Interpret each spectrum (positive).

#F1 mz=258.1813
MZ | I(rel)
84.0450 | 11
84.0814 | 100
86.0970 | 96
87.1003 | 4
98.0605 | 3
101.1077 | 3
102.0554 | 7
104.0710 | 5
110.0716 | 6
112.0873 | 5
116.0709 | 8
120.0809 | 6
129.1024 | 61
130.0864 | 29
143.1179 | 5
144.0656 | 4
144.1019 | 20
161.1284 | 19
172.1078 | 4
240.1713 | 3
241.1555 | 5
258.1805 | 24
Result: Ion C12H24N3O3+, likely [M+H]+ of C12H23N3O3; structure open. Class: Carboxylic acids and derivatives. Eluted at 129 s.
Peak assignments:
  258.1805 = C12H24N3O3+ (precursor)
  241.1555 = C12H21N2O3+ loss of NH3
  172.1078 = C7H14N3O2+ loss of C5H10O
  161.1284 = C7H17N2O2+ loss of C5H7NO
  144.1019 = C7H14NO2+
  144.0656 = C6H10NO3+
  143.1179 = C7H15N2O+
  130.0864 = C6H12NO2+
  129.1024 = C6H13N2O+
  116.0709 = C5H10NO2+
  112.0873 = C5H10N3+
  110.0716 = C5H8N3+
  104.0710 = C4H10NO2+
  102.0554 = C4H8NO2+
  86.0970 = C5H12N+
  84.0814 = C5H10N+
  84.0450 = C4H6NO+
Possible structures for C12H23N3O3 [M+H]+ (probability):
  6-amino-2-[[(2S)-piperidine-2-carbonyl]amino]hexanoic acid, NCCCCC(NC(=O)C1CCCCN1)C(=O)O: 0.10
  not listed: 0.90

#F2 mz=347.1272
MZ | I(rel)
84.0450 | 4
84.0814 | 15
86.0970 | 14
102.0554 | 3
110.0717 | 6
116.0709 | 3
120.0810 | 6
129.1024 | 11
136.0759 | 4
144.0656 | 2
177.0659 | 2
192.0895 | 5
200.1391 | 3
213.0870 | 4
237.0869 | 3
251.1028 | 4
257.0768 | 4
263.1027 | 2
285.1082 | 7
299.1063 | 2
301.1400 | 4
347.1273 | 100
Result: Formula only (level 4): C14H22N2O6S, [M+H]+. Eluted at 130 s.
Peak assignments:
  347.1273 = C14H23N2O6S+ (precursor)
  301.1400 = C13H21N2O6+ loss of CH2S
  299.1063 = C13H19N2O4S+ loss of CH4O2
  285.1082 = C12H17N2O6+ loss of C2H6S
  263.1027 = C13H15N2O4+ loss of CH8O2S
  257.0768 = C10H13N2O6+ loss of C4H10S
  251.1028 = C12H15N2O4+ loss of C2H8O2S
  237.0869 = C11H13N2O4+
  213.0870 = C9H13N2O4+
  192.0895 = C10H12N2O2+•
  177.0659 = C9H9N2O2+
  144.0656 = C6H10NO3+
  136.0759 = C8H10NO+
  129.1024 = C6H13N2O+
  116.0709 = C5H10NO2+
  102.0554 = C4H8NO2+
  86.0970 = C5H12N+
  84.0814 = C5H10N+
  84.0450 = C4H6NO+

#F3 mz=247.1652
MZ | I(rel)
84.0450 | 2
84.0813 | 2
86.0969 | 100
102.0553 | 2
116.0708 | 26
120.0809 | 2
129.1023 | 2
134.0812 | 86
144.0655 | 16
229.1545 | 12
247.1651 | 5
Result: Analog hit: Leu-Glu | CC(C)CC(N)C(=O)NC(CCC(=O)O)C(=O)O | [M+H]+ | delta -13.9793 | +H2 -O. (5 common, 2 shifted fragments) Formula C11H22N2O4, [M+H]+. Treat the relationship as a lead only. Eluted at 133 s.
Peak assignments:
  247.1651 = C11H23N2O4+ (precursor)
  229.1545 = C11H21N2O3+ loss of H2O
  134.0812 = C5H12NO3+
  129.1023 = C6H13N2O+
  116.0708 = C5H10NO2+
  102.0553 = C4H8NO2+
  86.0969 = C5H12N+
  84.0813 = C5H10N+
  84.0450 = C4H6NO+

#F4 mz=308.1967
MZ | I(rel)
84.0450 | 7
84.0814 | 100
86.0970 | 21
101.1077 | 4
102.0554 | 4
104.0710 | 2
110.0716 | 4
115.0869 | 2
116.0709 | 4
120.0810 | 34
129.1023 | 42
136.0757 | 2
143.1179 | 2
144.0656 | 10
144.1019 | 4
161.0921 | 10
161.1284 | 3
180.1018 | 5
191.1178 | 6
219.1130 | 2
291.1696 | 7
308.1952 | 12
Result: The ion is C16H26N3O3+. Eluted at 133 s.
Peak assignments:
  308.1952 = C16H26N3O3+ (precursor)
  191.1178 = C11H15N2O+
  180.1018 = C10H14NO2+
  161.0921 = C6H13N2O3+
  144.1019 = C7H14NO2+
  144.0656 = C6H10NO3+
  129.1023 = C6H13N2O+
  86.0970 = C5H12N+
  84.0814 = C5H10N+
  84.0450 = C4H6NO+

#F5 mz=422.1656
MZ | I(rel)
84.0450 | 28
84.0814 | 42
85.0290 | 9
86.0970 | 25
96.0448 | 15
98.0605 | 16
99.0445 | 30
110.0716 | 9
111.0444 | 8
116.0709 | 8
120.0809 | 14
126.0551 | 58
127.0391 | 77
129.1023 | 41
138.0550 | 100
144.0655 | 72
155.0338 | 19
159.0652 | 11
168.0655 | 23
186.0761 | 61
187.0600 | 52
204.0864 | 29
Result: The ion is C17H28NO11+. Eluted at 136 s.
Peak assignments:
  204.0864 = C8H14NO5+
  187.0600 = C8H11O5+
  186.0761 = C8H12NO4+
  168.0655 = C8H10NO3+
  159.0652 = C7H11O4+
  155.0338 = C7H7O4+
  144.0655 = C6H10NO3+
  138.0550 = C7H8NO2+
  127.0391 = C6H7O3+
  126.0551 = C6H8NO2+
  116.0709 = C5H10NO2+
  111.0444 = C6H7O2+
  99.0445 = C5H7O2+
  98.0605 = C5H8NO+
  96.0448 = C5H6NO+
  86.0970 = C5H12N+
  85.0290 = C4H5O2+
  84.0814 = C5H10N+
  84.0450 = C4H6NO+

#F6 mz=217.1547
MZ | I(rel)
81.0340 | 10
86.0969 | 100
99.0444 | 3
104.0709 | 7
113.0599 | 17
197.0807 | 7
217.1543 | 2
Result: Ion C10H21N2O3+, likely [M+H]+ of C10H20N2O3; structure open. Class: Carboxylic acids and derivatives. Eluted at 137 s.
Peak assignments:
  217.1543 = C10H21N2O3+ (precursor)
  113.0599 = C6H9O2+
  104.0709 = C4H10NO2+
  86.0969 = C5H12N+
  81.0340 = C5H5O+

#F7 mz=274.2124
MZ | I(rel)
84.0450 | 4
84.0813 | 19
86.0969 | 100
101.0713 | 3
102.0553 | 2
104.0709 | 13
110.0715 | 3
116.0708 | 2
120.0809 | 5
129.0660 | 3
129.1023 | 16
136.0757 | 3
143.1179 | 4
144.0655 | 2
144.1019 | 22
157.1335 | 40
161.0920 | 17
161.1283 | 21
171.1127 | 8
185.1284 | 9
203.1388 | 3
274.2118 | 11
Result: The ion is C13H28N3O3+. Class: Carboxylic acids and derivatives. Eluted at 137 s.
Peak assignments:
  274.2118 = C13H28N3O3+ (precursor)
  185.1284 = C9H17N2O2+ loss of C4H11NO
  171.1127 = C8H15N2O2+
  161.1283 = C7H17N2O2+
  161.0920 = C6H13N2O3+
  157.1335 = C8H17N2O+
  144.1019 = C7H14NO2+
  129.1023 = C6H13N2O+
  104.0709 = C4H10NO2+
  86.0969 = C5H12N+
  84.0813 = C5H10N+

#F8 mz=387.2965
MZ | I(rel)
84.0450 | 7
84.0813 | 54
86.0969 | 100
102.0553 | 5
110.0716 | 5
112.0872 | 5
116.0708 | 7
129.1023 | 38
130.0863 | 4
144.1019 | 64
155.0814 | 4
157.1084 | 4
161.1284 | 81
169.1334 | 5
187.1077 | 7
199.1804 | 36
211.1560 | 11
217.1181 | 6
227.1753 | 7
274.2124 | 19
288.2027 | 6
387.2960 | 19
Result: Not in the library, but it fragments like isoleucylisoleucyllysine (CCC(C)C(N)C(=O)NC(C(=O)NC(CCCCN)C(=O)O)C(C)CC) offset by +14.0157 = +CH2. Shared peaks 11, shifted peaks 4. Formula C19H38N4O4, [M+H]+. Most simply one more CH2 (methylated form or homolog), position undetermined. The link is tentative. Eluted at 138 s.
Peak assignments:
  387.2960 = C19H39N4O4+ (precursor)
  274.2124 = C13H28N3O3+
  227.1753 = C12H23N2O2+
  199.1804 = C11H23N2O+
  161.1284 = C7H17N2O2+
  144.1019 = C7H14NO2+
  130.0863 = C6H12NO2+
  129.1023 = C6H13N2O+
  116.0708 = C5H10NO2+
  110.0716 = C5H8N3+
  102.0553 = C4H8NO2+
  86.0969 = C5H12N+
  84.0813 = C5H10N+
  84.0450 = C4H6NO+

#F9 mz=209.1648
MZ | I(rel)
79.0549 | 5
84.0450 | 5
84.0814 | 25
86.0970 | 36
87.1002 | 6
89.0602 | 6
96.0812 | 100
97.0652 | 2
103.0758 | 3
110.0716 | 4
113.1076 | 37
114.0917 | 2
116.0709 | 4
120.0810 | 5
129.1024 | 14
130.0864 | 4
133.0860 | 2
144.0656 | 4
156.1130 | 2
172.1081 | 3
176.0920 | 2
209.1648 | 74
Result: The ion is C12H21N2O+. Eluted at 143 s.
Peak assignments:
  209.1648 = C12H21N2O+ (precursor)
  129.1024 = C6H13N2O+ loss of C6H8
  113.1076 = C6H13N2+ loss of C6H8O
  96.0812 = C6H10N+
  86.0970 = C5H12N+
  84.0814 = C5H10N+
  84.0450 = C4H6NO+
  79.0549 = C6H7+

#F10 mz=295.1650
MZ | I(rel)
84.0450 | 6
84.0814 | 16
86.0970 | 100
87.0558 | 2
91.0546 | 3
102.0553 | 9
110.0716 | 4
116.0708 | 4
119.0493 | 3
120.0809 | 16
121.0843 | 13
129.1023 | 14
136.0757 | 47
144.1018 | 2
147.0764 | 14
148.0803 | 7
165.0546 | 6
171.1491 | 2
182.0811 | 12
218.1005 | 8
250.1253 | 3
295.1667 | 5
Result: [M+H]+ of C15H22N2O4: H-Leu-Tyr-OH, CC(C)CC(N)C(=O)NC(Cc1ccc(O)cc1)C(=O)O, or an isomer much like it. Class: Carboxylic acids and derivatives. Eluted at 147 s.
Peak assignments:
  295.1667 = C15H23N2O4+ (precursor)
  182.0811 = C9H12NO3+
  165.0546 = C9H9O3+
  147.0764 = C5H11N2O3+
  136.0757 = C8H10NO+
  129.1023 = C6H13N2O+
  102.0553 = C4H8NO2+
  86.0970 = C5H12N+
  84.0814 = C5H10N+
  84.0450 = C4H6NO+
Possible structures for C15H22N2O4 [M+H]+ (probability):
  H-Leu-Tyr-OH, CC(C)CC(N)C(=O)NC(Cc1ccc(O)cc1)C(=O)O: 0.44
  Ile-Tyr, CCC(C)C(N)C(=O)NC(Cc1ccc(O)cc1)C(=O)O: 0.07
  not listed: 0.49

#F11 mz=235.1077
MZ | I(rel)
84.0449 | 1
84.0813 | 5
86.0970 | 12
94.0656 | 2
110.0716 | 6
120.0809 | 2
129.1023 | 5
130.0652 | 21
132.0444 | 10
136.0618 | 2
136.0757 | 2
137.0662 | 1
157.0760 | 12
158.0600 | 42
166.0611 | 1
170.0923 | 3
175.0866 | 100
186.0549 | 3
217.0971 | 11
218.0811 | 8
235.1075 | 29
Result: Ion C12H15N2O3+, likely [M+H]+ of C12H14N2O3; structure open. Eluted at 147 s.
Peak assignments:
  235.1075 = C12H15N2O3+ (precursor)
  218.0811 = C12H12NO3+ loss of NH3
  217.0971 = C12H13N2O2+ loss of H2O
  175.0866 = C10H11N2O+ loss of C2H4O2
  158.0600 = C10H8NO+ loss of C2H7NO2
  157.0760 = C10H9N2+ loss of C2H6O3
  132.0444 = C8H6NO+
  130.0652 = C9H8N+
  84.0813 = C5H10N+
Possible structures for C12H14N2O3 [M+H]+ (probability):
  COC(=O)C(N)CC1C(=O)Nc2ccccc21 (in silico): 0.15
  COC(=O)CC1c2ccccc2NC(=O)C1N: 0.05
  COC(=O)C1CC2c3ccccc3NOC2N1: 0.05
  COC(=O)C1CC2(O)c3ccccc3NC2N1: 0.05
  not listed: 0.70

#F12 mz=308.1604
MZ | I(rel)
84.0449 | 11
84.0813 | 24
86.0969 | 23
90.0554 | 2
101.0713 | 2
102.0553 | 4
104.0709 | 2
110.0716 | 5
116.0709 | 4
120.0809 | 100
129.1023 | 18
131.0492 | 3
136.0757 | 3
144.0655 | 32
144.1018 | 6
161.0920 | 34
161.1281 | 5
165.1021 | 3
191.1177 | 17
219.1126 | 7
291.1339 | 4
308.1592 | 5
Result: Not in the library, but it fragments like Phe-Gln (NC(=O)CCC(NC(=O)C(N)Cc1ccccc1)C(=O)O) offset by +14.0157 = +CH2. (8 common, 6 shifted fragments) Likely C15H21N3O4, observed as [M+H]+. Treat the relationship as a lead only. Eluted at 147 s.
Peak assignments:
  308.1592 = C15H22N3O4+ (precursor)
  291.1339 = C15H19N2O4+ loss of NH3
  219.1126 = C12H15N2O2+ loss of C3H7NO2
  191.1177 = C11H15N2O+
  165.1021 = C9H13N2O+
  161.1281 = C7H17N2O2+
  161.0920 = C6H13N2O3+
  144.1018 = C7H14NO2+
  144.0655 = C6H10NO3+
  131.0492 = C9H7O+
  129.1023 = C6H13N2O+
  104.0709 = C4H10NO2+
  101.0713 = C4H9N2O+
  90.0554 = C3H8NO2+
  86.0969 = C5H12N+
  84.0813 = C5H10N+
  84.0449 = C4H6NO+

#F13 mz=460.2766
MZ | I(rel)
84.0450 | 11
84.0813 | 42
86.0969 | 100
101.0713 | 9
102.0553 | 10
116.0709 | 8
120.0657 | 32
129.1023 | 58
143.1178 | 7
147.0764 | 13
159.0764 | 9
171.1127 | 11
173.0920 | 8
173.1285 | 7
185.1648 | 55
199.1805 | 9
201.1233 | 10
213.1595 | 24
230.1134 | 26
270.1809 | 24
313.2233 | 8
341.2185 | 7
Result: Ion C20H38N5O7+, likely [M+H]+ of C20H37N5O7; structure open. Eluted at 150 s.
Peak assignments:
  341.2185 = C16H29N4O4+
  313.2233 = C15H29N4O3+
  270.1809 = C13H24N3O3+
  230.1134 = C9H16N3O4+
  213.1595 = C11H21N2O2+
  201.1233 = C9H17N2O3+
  199.1805 = C11H23N2O+
  185.1648 = C10H21N2O+
  173.1285 = C8H17N2O2+
  173.0920 = C7H13N2O3+
  171.1127 = C8H15N2O2+
  159.0764 = C6H11N2O3+
  147.0764 = C5H11N2O3+
  143.1178 = C7H15N2O+
  129.1023 = C6H13N2O+
  116.0709 = C5H10NO2+
  102.0553 = C4H8NO2+
  101.0713 = C4H9N2O+
  86.0969 = C5H12N+
  84.0813 = C5H10N+
  84.0450 = C4H6NO+

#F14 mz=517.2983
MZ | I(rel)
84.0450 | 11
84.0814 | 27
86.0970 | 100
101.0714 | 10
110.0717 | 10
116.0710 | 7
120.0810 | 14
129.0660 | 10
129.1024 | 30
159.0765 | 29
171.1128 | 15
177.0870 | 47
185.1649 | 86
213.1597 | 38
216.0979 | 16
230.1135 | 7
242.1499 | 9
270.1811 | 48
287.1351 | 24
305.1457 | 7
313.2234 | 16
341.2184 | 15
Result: Ion C22H41N6O8+, likely [M+H]+ of C22H40N6O8; structure open. Eluted at 154 s.
Peak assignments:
  313.2234 = C15H29N4O3+
  305.1457 = C11H21N4O6+
  287.1351 = C11H19N4O5+
  270.1811 = C13H24N3O3+
  242.1499 = C11H20N3O3+
  230.1135 = C9H16N3O4+
  216.0979 = C8H14N3O4+
  213.1597 = C11H21N2O2+
  185.1649 = C10H21N2O+
  177.0870 = C6H13N2O4+
  171.1128 = C8H15N2O2+
  159.0765 = C6H11N2O3+
  129.1024 = C6H13N2O+
  129.0660 = C5H9N2O2+
  116.0710 = C5H10NO2+
  110.0717 = C5H8N3+
  101.0714 = C4H9N2O+
  86.0970 = C5H12N+
  84.0814 = C5H10N+
  84.0450 = C4H6NO+

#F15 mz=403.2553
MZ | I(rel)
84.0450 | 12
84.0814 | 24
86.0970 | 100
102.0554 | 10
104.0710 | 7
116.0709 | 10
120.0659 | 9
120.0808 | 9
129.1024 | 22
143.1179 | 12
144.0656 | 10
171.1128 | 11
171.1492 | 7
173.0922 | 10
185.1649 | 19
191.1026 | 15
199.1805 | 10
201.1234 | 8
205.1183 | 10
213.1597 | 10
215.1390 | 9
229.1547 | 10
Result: Ion C18H35N4O6+, likely [M+H]+ of C18H34N4O6; structure open. Eluted at 158 s.
Peak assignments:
  229.1547 = C11H21N2O3+
  215.1390 = C10H19N2O3+
  213.1597 = C11H21N2O2+
  205.1183 = C8H17N2O4+
  201.1234 = C9H17N2O3+
  199.1805 = C11H23N2O+
  191.1026 = C7H15N2O4+
  185.1649 = C10H21N2O+
  173.0922 = C7H13N2O3+
  171.1492 = C9H19N2O+
  171.1128 = C8H15N2O2+
  144.0656 = C6H10NO3+
  143.1179 = C7H15N2O+
  129.1024 = C6H13N2O+
  116.0709 = C5H10NO2+
  104.0710 = C4H10NO2+
  102.0554 = C4H8NO2+
  86.0970 = C5H12N+
  84.0814 = C5H10N+
  84.0450 = C4H6NO+

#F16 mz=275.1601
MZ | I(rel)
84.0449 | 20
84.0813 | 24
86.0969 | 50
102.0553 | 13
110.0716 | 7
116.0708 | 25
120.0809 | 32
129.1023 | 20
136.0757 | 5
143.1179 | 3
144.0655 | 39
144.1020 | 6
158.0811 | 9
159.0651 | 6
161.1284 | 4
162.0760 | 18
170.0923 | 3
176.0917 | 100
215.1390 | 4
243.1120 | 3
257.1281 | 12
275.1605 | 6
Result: Ion C12H23N2O5+, likely [M+H]+ of C12H22N2O5; structure open. Eluted at 161 s.
Peak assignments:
  275.1605 = C12H23N2O5+ (precursor)
  176.0917 = C7H14NO4+ loss of C5H9NO
  162.0760 = C6H12NO4+
  161.1284 = C7H17N2O2+
  159.0651 = C7H11O4+
  158.0811 = C7H12NO3+
  144.1020 = C7H14NO2+
  144.0655 = C6H10NO3+
  136.0757 = C8H10NO+
  129.1023 = C6H13N2O+
  116.0708 = C5H10NO2+
  102.0553 = C4H8NO2+
  86.0969 = C5H12N+
  84.0813 = C5H10N+
  84.0449 = C4H6NO+

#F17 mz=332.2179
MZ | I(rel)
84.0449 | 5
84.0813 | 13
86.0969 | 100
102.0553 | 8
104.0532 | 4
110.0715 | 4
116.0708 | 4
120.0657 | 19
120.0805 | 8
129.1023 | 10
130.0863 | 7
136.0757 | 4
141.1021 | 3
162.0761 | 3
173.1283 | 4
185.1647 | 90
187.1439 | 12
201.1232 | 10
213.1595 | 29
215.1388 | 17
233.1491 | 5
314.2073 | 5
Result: Ion C15H30N3O5+, likely [M+H]+ of C15H29N3O5; structure open. Eluted at 162 s.
Peak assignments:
  314.2073 = C15H28N3O4+ loss of H2O
  233.1491 = C10H21N2O4+ loss of C5H9NO
  215.1388 = C10H19N2O3+
  213.1595 = C11H21N2O2+
  201.1232 = C9H17N2O3+
  187.1439 = C9H19N2O2+
  185.1647 = C10H21N2O+
  130.0863 = C6H12NO2+
  129.1023 = C6H13N2O+
  110.0715 = C5H8N3+
  102.0553 = C4H8NO2+
  86.0969 = C5H12N+
  84.0813 = C5H10N+
  84.0449 = C4H6NO+
Possible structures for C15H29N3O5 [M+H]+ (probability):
  Leu-Val-Thr, CC(C)CC(N)C(=O)NC(C(=O)NC(C(=O)O)C(C)O)C(C)C: 0.09
  Val-Leu-Thr, CC(C)CC(NC(=O)C(N)C(C)C)C(=O)NC(C(=O)O)C(C)O: 0.05
  Ile-Val-Thr, CCC(C)C(N)C(=O)NC(C(=O)NC(C(=O)O)C(C)O)C(C)C: 0.04
  not listed: 0.82

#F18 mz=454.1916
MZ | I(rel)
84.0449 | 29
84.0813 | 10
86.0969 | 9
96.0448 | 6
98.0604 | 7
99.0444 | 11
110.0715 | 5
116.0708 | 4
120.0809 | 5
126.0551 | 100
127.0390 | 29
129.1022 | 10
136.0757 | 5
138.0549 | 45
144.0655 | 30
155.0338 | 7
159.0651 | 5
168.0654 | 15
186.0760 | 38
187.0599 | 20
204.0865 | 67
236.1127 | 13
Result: The ion is C18H32NO12+. Class: Organooxygen compounds. Eluted at 163 s.
Peak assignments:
  236.1127 = C9H18NO6+
  204.0865 = C8H14NO5+
  187.0599 = C8H11O5+
  186.0760 = C8H12NO4+
  168.0654 = C8H10NO3+
  159.0651 = C7H11O4+
  155.0338 = C7H7O4+
  144.0655 = C6H10NO3+
  138.0549 = C7H8NO2+
  136.0757 = C8H10NO+
  127.0390 = C6H7O3+
  126.0551 = C6H8NO2+
  116.0708 = C5H10NO2+
  99.0444 = C5H7O2+
  98.0604 = C5H8NO+
  96.0448 = C5H6NO+
  86.0969 = C5H12N+
  84.0813 = C5H10N+
  84.0449 = C4H6NO+

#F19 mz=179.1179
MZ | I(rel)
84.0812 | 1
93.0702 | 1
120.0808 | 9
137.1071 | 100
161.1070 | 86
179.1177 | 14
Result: The ion is C10H15N2O+. Eluted at 164 s.
Peak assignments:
  179.1177 = C10H15N2O+ (precursor)
  161.1070 = C10H13N2+ loss of H2O
  137.1071 = C8H13N2+ loss of C2H2O

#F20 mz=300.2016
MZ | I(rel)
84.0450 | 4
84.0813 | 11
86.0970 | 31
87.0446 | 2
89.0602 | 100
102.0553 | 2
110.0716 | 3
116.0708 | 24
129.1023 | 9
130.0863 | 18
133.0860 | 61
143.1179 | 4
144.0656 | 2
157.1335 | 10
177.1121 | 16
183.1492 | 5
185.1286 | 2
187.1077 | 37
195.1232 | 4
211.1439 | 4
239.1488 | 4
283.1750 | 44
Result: The ion is C12H30NO7+. Eluted at 167 s.
Peak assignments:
  283.1750 = C12H27O7+ loss of NH3
  133.0860 = C6H13O3+
  89.0602 = C4H9O2+

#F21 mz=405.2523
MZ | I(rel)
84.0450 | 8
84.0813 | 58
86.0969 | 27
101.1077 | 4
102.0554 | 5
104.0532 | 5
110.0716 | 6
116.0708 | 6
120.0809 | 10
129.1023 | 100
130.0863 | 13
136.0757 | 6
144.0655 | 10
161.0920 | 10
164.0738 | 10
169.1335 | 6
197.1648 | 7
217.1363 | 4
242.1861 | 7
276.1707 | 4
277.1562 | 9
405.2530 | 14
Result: Ion C18H37N4O4S+, likely [M+H]+ of C18H36N4O4S; structure open. Eluted at 168 s.
Peak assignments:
  405.2530 = C18H37N4O4S+ (precursor)
  242.1861 = C12H24N3O2+
  217.1363 = C10H21N2OS+
  197.1648 = C11H21N2O+
  169.1335 = C9H17N2O+
  164.0738 = C6H14NO2S+
  161.0920 = C6H13N2O3+
  144.0655 = C6H10NO3+
  136.0757 = C8H10NO+
  130.0863 = C6H12NO2+
  129.1023 = C6H13N2O+
  116.0708 = C5H10NO2+
  110.0716 = C5H8N3+
  104.0532 = C4H10NS+
  102.0554 = C4H8NO2+
  86.0969 = C5H12N+
  84.0813 = C5H10N+
  84.0450 = C4H6NO+

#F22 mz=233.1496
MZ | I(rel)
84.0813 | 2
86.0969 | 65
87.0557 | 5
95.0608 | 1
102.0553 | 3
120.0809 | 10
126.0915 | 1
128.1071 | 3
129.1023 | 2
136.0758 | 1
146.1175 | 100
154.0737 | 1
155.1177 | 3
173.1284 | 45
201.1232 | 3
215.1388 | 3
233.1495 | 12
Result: Ion C10H21N2O4+, likely [M+H]+ of C10H20N2O4; structure open. Eluted at 174 s.
Peak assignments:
  233.1495 = C10H21N2O4+ (precursor)
  173.1284 = C8H17N2O2+ loss of C2H4O2
  146.1175 = C7H16NO2+ loss of C3H5NO2
  87.0557 = C3H7N2O+
  86.0969 = C5H12N+
Possible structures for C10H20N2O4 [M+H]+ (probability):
  CCC(C)C(NC(=O)C(N)CO)C(=O)OC (in silico): 0.12
  not listed: 0.88

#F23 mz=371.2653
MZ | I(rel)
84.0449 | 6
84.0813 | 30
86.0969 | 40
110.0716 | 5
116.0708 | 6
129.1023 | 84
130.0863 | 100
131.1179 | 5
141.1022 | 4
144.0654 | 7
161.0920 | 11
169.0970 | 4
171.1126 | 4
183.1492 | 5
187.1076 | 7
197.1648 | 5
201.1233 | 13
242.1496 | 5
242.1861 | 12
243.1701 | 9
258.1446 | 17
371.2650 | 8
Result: Ion C18H35N4O4+, likely [M+H]+ of C18H34N4O4; structure open. Eluted at 174 s.
Peak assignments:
  371.2650 = C18H35N4O4+ (precursor)
  258.1446 = C11H20N3O4+
  243.1701 = C12H23N2O3+
  242.1861 = C12H24N3O2+
  242.1496 = C11H20N3O3+
  201.1233 = C9H17N2O3+
  197.1648 = C11H21N2O+
  187.1076 = C8H15N2O3+
  183.1492 = C10H19N2O+
  171.1126 = C8H15N2O2+
  161.0920 = C6H13N2O3+
  144.0654 = C6H10NO3+
  131.1179 = C6H15N2O+
  130.0863 = C6H12NO2+
  129.1023 = C6H13N2O+
  116.0708 = C5H10NO2+
  110.0716 = C5H8N3+
  86.0969 = C5H12N+
  84.0813 = C5H10N+
  84.0449 = C4H6NO+

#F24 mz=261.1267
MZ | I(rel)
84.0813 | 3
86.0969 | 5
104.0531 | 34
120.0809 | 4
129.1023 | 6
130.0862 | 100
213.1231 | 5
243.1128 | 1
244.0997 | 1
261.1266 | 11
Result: Ion C11H21N2O3S+, likely [M+H]+ of C11H20N2O3S; structure open. Eluted at 179 s.
Peak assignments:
  261.1266 = C11H21N2O3S+ (precursor)
  213.1231 = C10H17N2O3+ loss of CH4S
  130.0862 = C6H12NO2+
  129.1023 = C6H13N2O+
  104.0531 = C4H10NS+
  86.0969 = C5H12N+

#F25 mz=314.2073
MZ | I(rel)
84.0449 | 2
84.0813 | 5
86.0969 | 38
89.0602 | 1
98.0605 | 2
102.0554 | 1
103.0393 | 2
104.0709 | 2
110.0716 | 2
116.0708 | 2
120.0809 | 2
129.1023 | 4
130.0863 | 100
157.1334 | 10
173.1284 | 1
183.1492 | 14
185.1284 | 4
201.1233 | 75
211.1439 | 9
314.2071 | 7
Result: Ion C15H28N3O4+, likely [M+H]+ of C15H27N3O4; structure open. Eluted at 180 s.
Peak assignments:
  314.2071 = C15H28N3O4+ (precursor)
  211.1439 = C11H19N2O2+
  201.1233 = C9H17N2O3+
  185.1284 = C9H17N2O2+
  183.1492 = C10H19N2O+
  157.1334 = C8H17N2O+
  130.0863 = C6H12NO2+
  129.1023 = C6H13N2O+
  86.0969 = C5H12N+
  84.0813 = C5H10N+

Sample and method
Study organism: Lingulodinium
MS platform: Q Exactive
Setting: coastal pier, red tide bloom
Material: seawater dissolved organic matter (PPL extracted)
Method: positive mode
Title: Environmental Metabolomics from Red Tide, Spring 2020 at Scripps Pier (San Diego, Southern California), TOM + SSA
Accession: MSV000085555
